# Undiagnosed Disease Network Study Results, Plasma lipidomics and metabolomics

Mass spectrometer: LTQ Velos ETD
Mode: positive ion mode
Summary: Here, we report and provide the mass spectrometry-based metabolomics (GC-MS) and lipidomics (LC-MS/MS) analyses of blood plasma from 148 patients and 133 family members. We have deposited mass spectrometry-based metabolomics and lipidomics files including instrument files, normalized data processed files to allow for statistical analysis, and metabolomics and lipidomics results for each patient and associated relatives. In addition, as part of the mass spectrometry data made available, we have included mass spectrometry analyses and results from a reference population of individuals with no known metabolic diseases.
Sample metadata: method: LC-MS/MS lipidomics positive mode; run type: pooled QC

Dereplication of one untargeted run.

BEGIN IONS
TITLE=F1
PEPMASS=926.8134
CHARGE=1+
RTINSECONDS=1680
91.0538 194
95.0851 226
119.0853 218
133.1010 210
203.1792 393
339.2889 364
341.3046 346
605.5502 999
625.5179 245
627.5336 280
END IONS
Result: Level 3: TG 56:5 | C59H104O6 | [M+NH4]+.
Assigned peaks: 91.0538 = C7H7+ | 95.0851 = C7H11+ | 119.0853 = C9H11+ | 133.1010 = C10H13+ | 203.1792 = C15H23+ | 339.2889 = C21H39O3+ | 341.3046 = C21H41O3+ | 605.5502 = C39H73O4+ | 625.5179 = C41H69O4+ | 627.5336 = C41H71O4+

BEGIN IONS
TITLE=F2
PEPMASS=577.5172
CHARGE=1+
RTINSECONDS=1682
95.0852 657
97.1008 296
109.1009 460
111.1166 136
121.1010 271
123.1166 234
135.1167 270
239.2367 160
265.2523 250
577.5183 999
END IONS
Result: Composition C37H69O4+; not identified further. Class: Glycerolipids.
Assigned peaks: 95.0852 = C7H11+ | 97.1008 = C7H13+ | 109.1009 = C8H13+ | 111.1166 = C8H15+ | 121.1010 = C9H13+ | 123.1166 = C9H15+ | 135.1167 = C10H15+ | 239.2367 = C16H31O+ | 265.2523 = C18H33O+ | 577.5183 = precursor

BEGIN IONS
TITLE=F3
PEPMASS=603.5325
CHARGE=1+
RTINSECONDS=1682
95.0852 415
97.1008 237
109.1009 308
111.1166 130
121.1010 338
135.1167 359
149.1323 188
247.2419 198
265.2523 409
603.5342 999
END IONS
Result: Composition C39H71O4+; not identified further.
Assigned peaks: 95.0852 = C7H11+ | 97.1008 = C7H13+ | 109.1009 = C8H13+ | 111.1166 = C8H15+ | 121.1010 = C9H13+ | 135.1167 = C10H15+ | 149.1323 = C11H17+ | 247.2419 = C18H31+ | 265.2523 = C18H33O+ | 603.5342 = precursor

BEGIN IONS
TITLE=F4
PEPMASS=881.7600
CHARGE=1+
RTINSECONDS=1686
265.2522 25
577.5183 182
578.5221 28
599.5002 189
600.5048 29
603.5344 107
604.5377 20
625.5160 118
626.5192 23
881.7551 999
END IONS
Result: Unknown.

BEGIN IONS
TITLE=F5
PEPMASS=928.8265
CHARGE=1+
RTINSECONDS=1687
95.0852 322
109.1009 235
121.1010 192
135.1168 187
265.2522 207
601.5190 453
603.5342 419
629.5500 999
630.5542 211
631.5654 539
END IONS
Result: Lipid: TG 56:4 (C59H106O6, [M+NH4]+).
Assigned peaks: 95.0852 = C7H11+ | 109.1009 = C8H13+ | 121.1010 = C9H13+ | 135.1168 = C10H15+ | 265.2522 = C18H33O+ | 601.5190 = C39H69O4+ | 603.5342 = C39H71O4+ | 629.5500 = C41H73O4+ | 631.5654 = C41H75O4+

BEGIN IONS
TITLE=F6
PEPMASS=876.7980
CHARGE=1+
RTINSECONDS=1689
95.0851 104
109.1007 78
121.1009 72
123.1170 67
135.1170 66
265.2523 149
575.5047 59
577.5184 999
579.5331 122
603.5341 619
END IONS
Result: Level 3: TG 52:2 | C55H102O6 | [M+NH4]+.
Assigned peaks: 95.0851 = C7H11+ | 109.1007 = C8H13+ | 121.1009 = C9H13+ | 123.1170 = C9H15+ | 135.1170 = C10H15+ | 265.2523 = C18H33O+ | 575.5047 = C37H67O4+ | 577.5184 = C37H69O4+ | 579.5331 = C37H71O4+ | 603.5341 = C39H71O4+

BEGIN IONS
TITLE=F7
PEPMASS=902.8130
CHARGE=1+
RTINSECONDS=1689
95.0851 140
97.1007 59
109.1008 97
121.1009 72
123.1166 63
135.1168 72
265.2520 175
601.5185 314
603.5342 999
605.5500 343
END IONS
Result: triacylglycerol; TG 54:3; C57H104O6; [M+NH4]+. Only the total of carbons and double bonds is known.
Assigned peaks: 95.0851 = C7H11+ | 97.1007 = C7H13+ | 109.1008 = C8H13+ | 121.1009 = C9H13+ | 123.1166 = C9H15+ | 135.1168 = C10H15+ | 265.2520 = C18H33O+ | 601.5185 = C39H69O4+ | 603.5342 = C39H71O4+ | 605.5500 = C39H73O4+

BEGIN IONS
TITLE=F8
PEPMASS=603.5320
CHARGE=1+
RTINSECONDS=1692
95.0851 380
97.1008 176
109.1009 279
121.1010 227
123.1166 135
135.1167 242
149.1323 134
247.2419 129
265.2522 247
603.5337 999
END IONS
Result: Composition C39H71O4+; not identified further. Class: Glycerolipids.
Assigned peaks: 95.0851 = C7H11+ | 97.1008 = C7H13+ | 109.1009 = C8H13+ | 121.1010 = C9H13+ | 123.1166 = C9H15+ | 135.1167 = C10H15+ | 149.1323 = C11H17+ | 247.2419 = C18H31+ | 265.2522 = C18H33O+ | 603.5337 = precursor

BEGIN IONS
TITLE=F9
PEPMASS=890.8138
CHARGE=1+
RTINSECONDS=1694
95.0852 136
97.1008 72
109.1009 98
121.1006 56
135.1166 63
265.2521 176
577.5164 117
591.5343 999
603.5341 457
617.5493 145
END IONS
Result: [M+NH4]+ of TG 53:2, C56H104O6 (rule-based lipid annotation).
Assigned peaks: 95.0852 = C7H11+ | 97.1008 = C7H13+ | 109.1009 = C8H13+ | 121.1006 = C9H13+ | 135.1166 = C10H15+ | 265.2521 = C18H33O+ | 577.5164 = C37H69O4+ | 591.5343 = C38H71O4+ | 603.5341 = C39H71O4+ | 617.5493 = C40H73O4+

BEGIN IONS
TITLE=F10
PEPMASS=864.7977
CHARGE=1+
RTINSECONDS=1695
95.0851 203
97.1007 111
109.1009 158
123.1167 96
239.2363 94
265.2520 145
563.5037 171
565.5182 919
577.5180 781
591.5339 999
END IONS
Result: Lipid: TG 51:1 (C54H102O6, [M+NH4]+).
Assigned peaks: 95.0851 = C7H11+ | 97.1007 = C7H13+ | 109.1009 = C8H13+ | 123.1167 = C9H15+ | 239.2363 = C16H31O+ | 265.2520 = C18H33O+ | 563.5037 = C36H67O4+ | 565.5182 = C36H69O4+ | 577.5180 = C37H69O4+ | 591.5339 = C38H71O4+

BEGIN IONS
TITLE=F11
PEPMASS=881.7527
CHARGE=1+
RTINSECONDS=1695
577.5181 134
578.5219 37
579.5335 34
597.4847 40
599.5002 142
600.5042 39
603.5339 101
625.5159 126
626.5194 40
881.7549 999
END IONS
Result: C55H102NaO6+; most likely C55H102O6 as [M+Na]+. No structure assigned. Class: Glycerolipids.
Assigned peaks: 597.4847 = C37H66NaO4+ | 603.5339 = C39H71O4+ | 625.5159 = C39H70NaO4+ | 881.7549 = precursor

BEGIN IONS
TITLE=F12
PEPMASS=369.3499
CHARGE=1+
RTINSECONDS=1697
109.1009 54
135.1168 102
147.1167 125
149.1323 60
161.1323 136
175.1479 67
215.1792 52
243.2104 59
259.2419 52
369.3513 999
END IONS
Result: Composition C27H45+; not identified further.
Assigned peaks: 109.1009 = C8H13+ | 135.1168 = C10H15+ | 147.1167 = C11H15+ | 149.1323 = C11H17+ | 161.1323 = C12H17+ | 175.1479 = C13H19+ | 215.1792 = C16H23+ | 243.2104 = C18H27+ | 259.2419 = C19H31+ | 369.3513 = precursor

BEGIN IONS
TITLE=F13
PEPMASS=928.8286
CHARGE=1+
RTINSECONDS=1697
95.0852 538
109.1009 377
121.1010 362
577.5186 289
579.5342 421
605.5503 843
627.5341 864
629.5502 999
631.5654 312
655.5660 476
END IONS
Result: triacylglycerol; TG 56:4; C59H106O6; [M+NH4]+. Sum composition; the individual chains are not resolved.
Assigned peaks: 95.0852 = C7H11+ | 109.1009 = C8H13+ | 121.1010 = C9H13+ | 577.5186 = C37H69O4+ | 579.5342 = C37H71O4+ | 605.5503 = C39H73O4+ | 627.5341 = C41H71O4+ | 629.5502 = C41H73O4+ | 631.5654 = C41H75O4+ | 655.5660 = C43H75O4+

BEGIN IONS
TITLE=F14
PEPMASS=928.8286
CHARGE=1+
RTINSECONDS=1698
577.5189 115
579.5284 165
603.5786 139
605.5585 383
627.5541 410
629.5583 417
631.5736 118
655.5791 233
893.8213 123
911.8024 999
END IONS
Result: Composition C59H110NO6+; not identified further.
Assigned peaks: 577.5189 = C37H69O4+ | 627.5541 = C38H75O6+ | 893.8213 = C59H107NO4+• | 911.8024 = C59H107O6+ loss of NH3

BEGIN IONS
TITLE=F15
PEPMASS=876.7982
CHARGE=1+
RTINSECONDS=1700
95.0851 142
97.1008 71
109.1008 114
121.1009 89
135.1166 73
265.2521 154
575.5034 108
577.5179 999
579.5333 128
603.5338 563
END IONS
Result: Lipid: TG 52:2 (C55H102O6, [M+NH4]+).
Assigned peaks: 95.0851 = C7H11+ | 97.1008 = C7H13+ | 109.1008 = C8H13+ | 121.1009 = C9H13+ | 135.1166 = C10H15+ | 265.2521 = C18H33O+ | 575.5034 = C37H67O4+ | 577.5179 = C37H69O4+ | 579.5333 = C37H71O4+ | 603.5338 = C39H71O4+

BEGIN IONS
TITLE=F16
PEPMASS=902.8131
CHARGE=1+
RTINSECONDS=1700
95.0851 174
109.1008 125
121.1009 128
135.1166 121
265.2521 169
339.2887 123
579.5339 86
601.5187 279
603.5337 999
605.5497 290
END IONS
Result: [M+NH4]+ of TG 54:3, C57H104O6 (rule-based lipid annotation).
Assigned peaks: 95.0851 = C7H11+ | 109.1008 = C8H13+ | 121.1009 = C9H13+ | 135.1166 = C10H15+ | 265.2521 = C18H33O+ | 339.2887 = C21H39O3+ | 579.5339 = C37H71O4+ | 601.5187 = C39H69O4+ | 603.5337 = C39H71O4+ | 605.5497 = C39H73O4+

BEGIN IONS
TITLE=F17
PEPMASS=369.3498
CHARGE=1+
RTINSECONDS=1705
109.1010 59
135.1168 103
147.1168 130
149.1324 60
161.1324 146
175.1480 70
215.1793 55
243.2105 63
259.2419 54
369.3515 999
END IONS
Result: Composition C27H45+; not identified further.
Assigned peaks: 109.1010 = C8H13+ | 135.1168 = C10H15+ | 147.1168 = C11H15+ | 149.1324 = C11H17+ | 161.1324 = C12H17+ | 175.1480 = C13H19+ | 215.1793 = C16H23+ | 243.2105 = C18H27+ | 259.2419 = C19H31+ | 369.3515 = precursor

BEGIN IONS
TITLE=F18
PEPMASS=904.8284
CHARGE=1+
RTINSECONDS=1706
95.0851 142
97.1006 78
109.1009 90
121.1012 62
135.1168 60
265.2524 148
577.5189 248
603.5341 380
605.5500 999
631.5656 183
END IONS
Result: Level 3: TG 54:2 | C57H106O6 | [M+NH4]+.
Assigned peaks: 95.0851 = C7H11+ | 97.1006 = C7H13+ | 109.1009 = C8H13+ | 121.1012 = C9H13+ | 135.1168 = C10H15+ | 265.2524 = C18H33O+ | 577.5189 = C37H69O4+ | 603.5341 = C39H71O4+ | 605.5500 = C39H73O4+ | 631.5656 = C41H75O4+

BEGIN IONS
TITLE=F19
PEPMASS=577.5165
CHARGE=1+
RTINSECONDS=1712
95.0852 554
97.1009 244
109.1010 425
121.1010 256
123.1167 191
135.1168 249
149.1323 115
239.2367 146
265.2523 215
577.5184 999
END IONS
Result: Composition C37H69O4+; not identified further. Class: Glycerolipids.
Assigned peaks: 95.0852 = C7H11+ | 97.1009 = C7H13+ | 109.1010 = C8H13+ | 121.1010 = C9H13+ | 123.1167 = C9H15+ | 135.1168 = C10H15+ | 149.1323 = C11H17+ | 239.2367 = C16H31O+ | 265.2523 = C18H33O+ | 577.5184 = precursor

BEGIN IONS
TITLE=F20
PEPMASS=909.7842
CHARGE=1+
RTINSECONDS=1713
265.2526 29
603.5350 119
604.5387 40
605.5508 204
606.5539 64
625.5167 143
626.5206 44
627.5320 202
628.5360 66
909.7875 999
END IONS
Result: C57H106NaO6+; most likely C57H106O6 as [M+Na]+. No structure assigned.
Assigned peaks: 265.2526 = C18H33O+ | 603.5350 = C39H71O4+ | 605.5508 = C39H73O4+ | 625.5167 = C39H70NaO4+ | 909.7875 = precursor
